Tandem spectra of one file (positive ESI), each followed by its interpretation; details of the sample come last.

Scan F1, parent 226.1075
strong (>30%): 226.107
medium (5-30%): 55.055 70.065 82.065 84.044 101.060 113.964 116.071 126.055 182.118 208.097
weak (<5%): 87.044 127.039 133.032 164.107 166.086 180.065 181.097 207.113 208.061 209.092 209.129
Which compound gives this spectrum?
The ion is C11H16NO4+. Confidence 0.98. It comes off at 0.7 min.
Fragment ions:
- 55.055: C4H7+ (loss of C7H9NO4)
- 70.065: C4H8N+ (loss of C7H8O4)
- 82.065: C5H8N+ (loss of C6H8O4)
- 84.044: C4H6NO+ (loss of C7H10O3)
- 87.044: C4H7O2+ (loss of C7H9NO2)
- 101.060: C5H9O2+ (loss of C6H7NO2)
- 116.071: C5H10NO2+ (loss of C6H6O2)
- 126.055: C6H8NO2+ (loss of C5H8O2)
- 127.039: C6H7O3+ (loss of C5H9NO)
- 164.107: C10H14NO+ (loss of CH2O3)
- 166.086: C9H12NO2+ (loss of C2H4O2)
- 180.065: C9H10NO3+ (loss of C2H6O)
- 182.118: C10H16NO2+ (loss of CO2)
- 208.097: C11H14NO3+ (loss of H2O)
- 226.107: C11H16NO4+ precursor

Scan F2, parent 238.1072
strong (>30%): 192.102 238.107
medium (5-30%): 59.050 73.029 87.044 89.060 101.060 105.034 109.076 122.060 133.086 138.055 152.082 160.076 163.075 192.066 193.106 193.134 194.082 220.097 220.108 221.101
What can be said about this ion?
C12H16NO4+; most likely C12H15NO4 as [M+H]+. No structure assigned. Confidence 0.95. It comes off at 0.7 min.
Structure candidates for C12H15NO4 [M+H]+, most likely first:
- Salsoline-1-carboxylate, COc1cc2c(cc1O)CCNC2(C)C(=O)O, p=0.33
- COc1cc2c(cc1OC)CC(C(=O)O)NC2, p=0.09
- CC1OC(=O)Cn2c(C=O)ccc2C(O)C1C, p=0.06
- 6,7-dimethoxy-1,2,3,4-tetrahydroquinoline-3-carboxylic acid, COc1cc2c(cc1OC)NCC(C(=O)O)C2, p=0.03
- other, p=0.49
Fragment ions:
- 59.050: C3H7O+ (loss of C9H9NO3)
- 73.029: C3H5O2+ (loss of C9H11NO2)
- 87.044: C4H7O2+ (loss of C8H9NO2)
- 89.060: C4H9O2+ (loss of C8H7NO2)
- 101.060: C5H9O2+ (loss of C7H7NO2)
- 105.034: C7H5O+ (loss of C5H11NO3)
- 122.060: C7H8NO+ (loss of C5H8O3)
- 133.086: C6H13O3+ (loss of C6H3NO)
- 138.055: C7H8NO2+ (loss of C5H8O2)
- 160.076: C10H10NO+ (loss of C2H6O3)
- 163.075: C10H11O2+ (loss of C2H5NO2)
- 192.066: C10H10NO3+ (loss of C2H6O)
- 192.102: C11H14NO2+ (loss of CH2O2)
- 194.082: C10H12NO3+ (loss of C2H4O)
- 220.097: C12H14NO3+ (loss of H2O)
- 238.107: C12H16NO4+ precursor

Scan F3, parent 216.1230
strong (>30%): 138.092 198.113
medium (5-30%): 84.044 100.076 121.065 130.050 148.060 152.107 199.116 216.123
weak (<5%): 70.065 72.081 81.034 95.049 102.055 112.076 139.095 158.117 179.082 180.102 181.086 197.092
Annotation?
C10H18NO4+; most likely C10H17NO4 as [M+H]+. No structure assigned. Confidence 0.92. It comes off at 0.7 min.
Fragment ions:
- 84.044: C4H6NO+ (loss of C6H12O3)
- 100.076: C5H10NO+ (loss of C5H8O3)
- 121.065: C8H9O+ (loss of C2H9NO3)
- 130.050: C5H8NO3+ (loss of C5H10O)
- 138.092: C8H12NO+ (loss of C2H6O3)
- 148.060: C5H10NO4+ (loss of C5H8)
- 152.107: C9H14NO+ (loss of CH2O2 + H2O)
- 158.117: C8H16NO2+ (loss of C2H2O2)
- 180.102: C10H14NO2+ (loss of 2 H2O)
- 198.113: C10H16NO3+ (loss of H2O)
- 216.123: C10H18NO4+ precursor

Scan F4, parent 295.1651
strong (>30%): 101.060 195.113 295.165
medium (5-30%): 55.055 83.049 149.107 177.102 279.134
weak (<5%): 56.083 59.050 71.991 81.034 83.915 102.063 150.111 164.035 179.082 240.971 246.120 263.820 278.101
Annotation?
The ion is C15H23N2O4+. Confidence 0.95. It comes off at 0.7 min.
Fragment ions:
- 55.055: C4H7+
- 59.050: C3H7O+
- 81.034: C5H5O+
- 83.049: C5H7O+
- 101.060: C5H9O2+ (loss of C10H14N2O2)
- 149.107: C9H13N2+ (loss of C6H10O4)
- 164.035: C8H6NO3+ (loss of C7H17NO)
- 177.102: C10H13N2O+ (loss of C5H10O3)
- 179.082: C9H11N2O2+ (loss of C6H12O2)
- 195.113: C10H15N2O2+ (loss of C5H8O2)
- 279.134: C14H19N2O4+ (loss of CH4)
- 295.165: C15H23N2O4+ precursor

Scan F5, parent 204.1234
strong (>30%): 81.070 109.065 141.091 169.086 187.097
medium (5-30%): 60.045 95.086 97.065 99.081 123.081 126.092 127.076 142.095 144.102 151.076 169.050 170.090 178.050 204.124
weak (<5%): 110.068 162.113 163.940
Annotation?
The ion is C9H18NO4+. Confidence 1.00. It comes off at 0.8 min.
Fragment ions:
- 81.070: C6H9+ (loss of C3H9NO4)
- 95.086: C7H11+ (loss of C2H7NO4)
- 97.065: C6H9O+ (loss of C3H9NO3)
- 99.081: C6H11O+ (loss of C3H7NO3)
- 109.065: C7H9O+ (loss of C2H9NO3)
- 123.081: C8H11O+ (loss of CH7NO3)
- 127.076: C7H11O2+ (loss of C2H7NO2)
- 141.091: C8H13O2+ (loss of CH5NO2)
- 151.076: C9H11O2+ (loss of 2 H2O + NH3)
- 162.113: C7H16NO3+ (loss of C2H2O)
- 169.086: C9H13O3+ (loss of H2O + NH3)
- 187.097: C9H15O4+ (loss of NH3)
- 204.124: C9H18NO4+ precursor

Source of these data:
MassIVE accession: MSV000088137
